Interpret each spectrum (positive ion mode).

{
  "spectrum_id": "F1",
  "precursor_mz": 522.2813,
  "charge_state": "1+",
  "peak_list": {"95.090": 6, "97.105": 7, "98.991": 5, "121.103": 4, "134.111": 4, "140.014": 3, "140.083": 4, "147.121": 3, "149.132": [4, "C11H17+"], "173.019": 7, "175.148": [6, "C13H19+"], "176.157": 3, "179.140": 3, "184.073": 8, "189.165": [5, "C14H21+"], "206.160": 3, "245.226": 4, "263.233": 5, "337.274": [100, "C21H37O3+ (C3H8NO6P lost)"], "338.273": 11, "339.274": 3, "350.276": 11}
}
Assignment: Ion formula C24H45NO9P+; adduct and structure open. Likely class: Glycerophospholipids. Confidence 0.97. RT = 336 s

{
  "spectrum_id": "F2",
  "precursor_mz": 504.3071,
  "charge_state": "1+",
  "peak_list": {"95.093": 12, "104.110": 26, "107.090": 22, "110.874": 9, "121.105": 23, "122.108": 10, "129.061": 25, "131.090": 12, "135.118": [13, "C10H15+"], "147.115": 10, "159.123": 19, "177.166": [11, "C13H21+"], "184.075": [35, "C5H15NO4P+"], "187.153": 19, "189.167": 9, "203.178": 10, "205.197": [14, "C15H25+"], "217.054": 10, "332.295": [15, "C22H38NO+ (C3H9O6P lost)"], "363.290": [100, "C23H39O3+ (C2H8NO4P lost)"], "364.296": 29, "365.299": 10}
}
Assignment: Ion formula C25H47NO7P+; adduct and structure open. Likely class: Glycerophospholipids. Confidence 0.92. RT = 357 s

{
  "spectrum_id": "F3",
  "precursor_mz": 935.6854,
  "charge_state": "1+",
  "peak_list": {"98.991": 4, "142.028": 3, "146.003": 3, "155.015": 3, "173.026": 6, "282.183": [4, "C12H29NO4P+"], "327.325": 13, "407.268": 3, "407.295": 3, "408.292": 4, "425.300": 54, "426.302": 19, "427.300": 4, "447.287": 12, "450.332": 34, "451.336": 6, "466.335": [5, "C30H44NO3+"], "468.344": 100, "469.342": 19, "490.325": 14, "491.320": 3, "769.490": 4}
}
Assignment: Ion formula C46H101N2O12P2+; adduct and structure open. Likely class: Glycerophospholipids. Confidence 0.98. RT = 400 s

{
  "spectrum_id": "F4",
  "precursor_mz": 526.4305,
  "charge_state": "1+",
  "peak_list": {"97.108": 5, "108.078": 4, "125.004": 5, "130.054": 3, "133.090": 100, "134.098": 3, "177.113": 40, "184.072": 10, "195.124": 4, "215.100": 3, "221.141": 11, "235.078": 3, "239.154": 7, "268.294": 4, "283.175": [22, "C12H27O7+"], "310.188": 3, "327.202": [28, "C14H31O8+ (C13H29N lost)"], "328.205": 12, "340.305": 3, "355.190": 3, "523.556": 3, "524.597": 4}
}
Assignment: Ion formula C27H60NO8+; adduct and structure open. Likely class: Organooxygen compounds. Confidence 0.98. RT = 420 s

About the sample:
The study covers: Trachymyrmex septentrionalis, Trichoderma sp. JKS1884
Mass spectrometer: maXis
Run details: material: ants; time: day 0; treatment: Trichoderma sp. JKS1884; extract: dichloromethane:methanol 2:1
Project: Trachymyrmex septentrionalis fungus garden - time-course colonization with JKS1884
Tags: Fungal garden, Ants, Trachymyrmex septentrionalis, Fungus-growing ants, Trichoderma sp.
MassIVE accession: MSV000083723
